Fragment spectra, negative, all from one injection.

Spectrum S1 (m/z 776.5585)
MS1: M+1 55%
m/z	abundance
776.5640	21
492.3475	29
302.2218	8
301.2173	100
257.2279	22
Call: Ion C45H79NO7P-, likely [M-H]- of C45H80NO7P; structure open. Likely class: Glycerophospholipids. tR 948 s. Energy setting: 30.

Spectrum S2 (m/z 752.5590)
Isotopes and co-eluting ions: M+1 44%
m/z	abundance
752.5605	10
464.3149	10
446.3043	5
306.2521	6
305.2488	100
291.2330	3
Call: Composition C43H79NO7P-; not identified further. Likely class: Glycerophospholipids. tR 959 s. Energy setting: 30.

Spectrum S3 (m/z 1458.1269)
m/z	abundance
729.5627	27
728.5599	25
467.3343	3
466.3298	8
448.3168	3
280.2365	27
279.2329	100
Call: Composition C82H159N2O14P2-; not identified further. Likely class: Glycerophospholipids. This ion alone may not settle the call. tR 945 s. Energy setting: 30.

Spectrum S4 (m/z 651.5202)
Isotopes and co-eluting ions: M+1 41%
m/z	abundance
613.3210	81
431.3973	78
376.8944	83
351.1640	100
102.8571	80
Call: No annotation. tR 958 s. Energy setting: 30.

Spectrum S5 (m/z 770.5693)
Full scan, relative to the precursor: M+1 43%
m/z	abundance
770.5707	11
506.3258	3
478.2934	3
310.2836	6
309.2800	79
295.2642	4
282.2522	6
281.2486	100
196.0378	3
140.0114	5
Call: Fragment formulas: 309.2800 C20H37O2-, 281.2486 C18H33O2-, 140.0114 C2H7NO4P-. [M-H]- of PE 18:1_20:1, C43H82NO8P (rule-based lipid annotation). tR 943 s. Energy setting: 30.

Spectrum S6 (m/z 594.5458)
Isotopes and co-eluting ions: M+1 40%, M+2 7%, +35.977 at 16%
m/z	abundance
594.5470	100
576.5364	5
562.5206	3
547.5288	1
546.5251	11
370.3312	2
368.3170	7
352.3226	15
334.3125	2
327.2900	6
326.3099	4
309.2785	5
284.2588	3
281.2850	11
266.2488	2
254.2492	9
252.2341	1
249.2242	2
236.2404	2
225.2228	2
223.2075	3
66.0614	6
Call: Composition C37H72NO4-; not identified further. tR 946 s. Energy setting: 30.

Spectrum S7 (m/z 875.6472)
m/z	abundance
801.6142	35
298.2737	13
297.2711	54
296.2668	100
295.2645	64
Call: Unknown. tR 955 s. Energy setting: 30.

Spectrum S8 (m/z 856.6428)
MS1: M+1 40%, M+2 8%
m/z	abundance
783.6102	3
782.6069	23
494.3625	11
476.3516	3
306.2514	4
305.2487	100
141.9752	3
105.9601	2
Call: Ion C48H91NO9P-, likely [M+CH3COO]- of C46H88NO7P; structure open. Likely class: Glycerophospholipids. tR 941 s. Energy setting: 30.

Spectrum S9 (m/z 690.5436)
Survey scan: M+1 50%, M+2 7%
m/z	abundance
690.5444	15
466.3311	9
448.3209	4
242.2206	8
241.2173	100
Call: Composition C38H77NO7P-; not identified further. Likely class: Glycerophospholipids. tR 951 s. Energy setting: 30.

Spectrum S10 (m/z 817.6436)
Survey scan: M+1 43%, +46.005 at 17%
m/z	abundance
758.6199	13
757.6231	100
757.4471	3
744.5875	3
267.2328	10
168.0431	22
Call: Level 3: SM 39:1;O2 | C44H89N2O6P | [M+HCOO]-. tR 957 s. Energy setting: 30.

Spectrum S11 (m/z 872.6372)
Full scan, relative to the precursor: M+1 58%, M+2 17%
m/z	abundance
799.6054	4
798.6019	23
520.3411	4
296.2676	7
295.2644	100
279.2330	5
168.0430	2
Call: Level 3: PC 19:1_19:1 | C46H88NO8P | [M+CH3COO]-. tR 953 s. Energy setting: 30.

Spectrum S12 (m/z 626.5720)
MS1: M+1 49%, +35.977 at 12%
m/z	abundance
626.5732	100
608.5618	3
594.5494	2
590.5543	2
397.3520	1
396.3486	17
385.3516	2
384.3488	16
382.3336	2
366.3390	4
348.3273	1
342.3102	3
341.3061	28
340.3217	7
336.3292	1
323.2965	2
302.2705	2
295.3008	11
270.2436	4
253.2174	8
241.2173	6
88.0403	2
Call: Composition C38H76NO5-; not identified further. Likely class: Sphingolipids. tR 955 s. Energy setting: 30.

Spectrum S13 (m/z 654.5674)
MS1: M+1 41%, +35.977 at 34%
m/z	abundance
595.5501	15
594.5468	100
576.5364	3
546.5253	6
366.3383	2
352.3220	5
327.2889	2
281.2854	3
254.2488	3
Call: Composition C39H76NO6-; not identified further. tR 950 s. Energy setting: 30.

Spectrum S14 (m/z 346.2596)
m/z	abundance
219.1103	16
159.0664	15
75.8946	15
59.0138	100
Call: Peaks explained: 159.0664 C7H11O4-, 59.0138 C2H3O2-. Composition C18H36NO5-; not identified further. tR 954 s. Energy setting: 30.

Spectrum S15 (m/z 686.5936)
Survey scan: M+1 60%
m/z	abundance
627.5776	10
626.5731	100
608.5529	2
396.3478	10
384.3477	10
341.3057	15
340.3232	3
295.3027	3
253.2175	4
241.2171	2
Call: Composition C40H80NO7-; not identified further. tR 953 s. Energy setting: 30.

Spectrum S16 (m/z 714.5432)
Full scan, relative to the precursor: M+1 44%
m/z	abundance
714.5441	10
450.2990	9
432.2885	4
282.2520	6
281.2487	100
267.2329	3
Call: Fragments: 450.2990 C22H45NO6P-, 281.2487 C18H33O2-. Ion C40H77NO7P-, likely [M-H]- of C40H78NO7P; structure open. Likely class: Glycerophospholipids. tR 950 s. Energy setting: 30.

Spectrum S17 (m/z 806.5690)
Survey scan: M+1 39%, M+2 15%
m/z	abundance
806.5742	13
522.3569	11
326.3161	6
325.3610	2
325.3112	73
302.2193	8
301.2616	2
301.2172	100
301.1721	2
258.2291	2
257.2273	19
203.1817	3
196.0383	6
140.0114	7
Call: Fragments: 522.3569 C26H53NO7P-, 325.3112 C21H41O2-, 301.2172 C20H29O2-, 257.2273 C19H29-, 196.0383 C5H11NO5P-, 140.0114 C2H7NO4P-. PE 20:5_21:0, C46H82NO8P, [M-H]-; phosphatidylethanolamine by its class-specific fragments. tR 947 s. Energy setting: 30.

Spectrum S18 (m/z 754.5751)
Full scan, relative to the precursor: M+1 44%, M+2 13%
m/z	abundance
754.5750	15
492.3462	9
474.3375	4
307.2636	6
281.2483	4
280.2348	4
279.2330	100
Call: Ion C43H81NO7P-, likely [M-H]- of C43H82NO7P; structure open. Likely class: Glycerophospholipids. tR 941 s. Energy setting: 30.

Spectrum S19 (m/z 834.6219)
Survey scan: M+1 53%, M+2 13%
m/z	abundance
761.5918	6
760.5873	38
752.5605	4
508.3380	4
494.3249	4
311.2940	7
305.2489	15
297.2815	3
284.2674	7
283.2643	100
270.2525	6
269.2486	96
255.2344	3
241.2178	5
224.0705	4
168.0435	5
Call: Fragment formulas: 760.5873 C42H83NO8P-, 305.2489 C20H33O2-, 283.2643 C18H35O2-, 269.2486 C17H33O2-, 241.2178 C15H29O2-, 168.0435 C4H11NO4P-. Level 3: PC 17:0_18:0 | C43H86NO8P | [M+CH3COO]-. tR 950 s. Energy setting: 30.

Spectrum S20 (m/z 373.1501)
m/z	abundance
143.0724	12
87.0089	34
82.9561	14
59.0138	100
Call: Composition C17H25O9-; not identified further. tR 939 s. Energy setting: 30.

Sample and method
Organism or sample type: Caenorhabditis elegans
Instrument: Thermo Orbitrap ID-X Tribrid
Sample: genotype: wild type; material: whole worms (day 1 adults); medium: NGM plates with OP50, 51 mM NaCl; method: negative mode lipidomics, C18; time: day 1 adult; chromatography: Reversed phase; Thermo Accucore Vanquish C18+ UHPLC (100 x 2.1mm, 1.5um)
Study: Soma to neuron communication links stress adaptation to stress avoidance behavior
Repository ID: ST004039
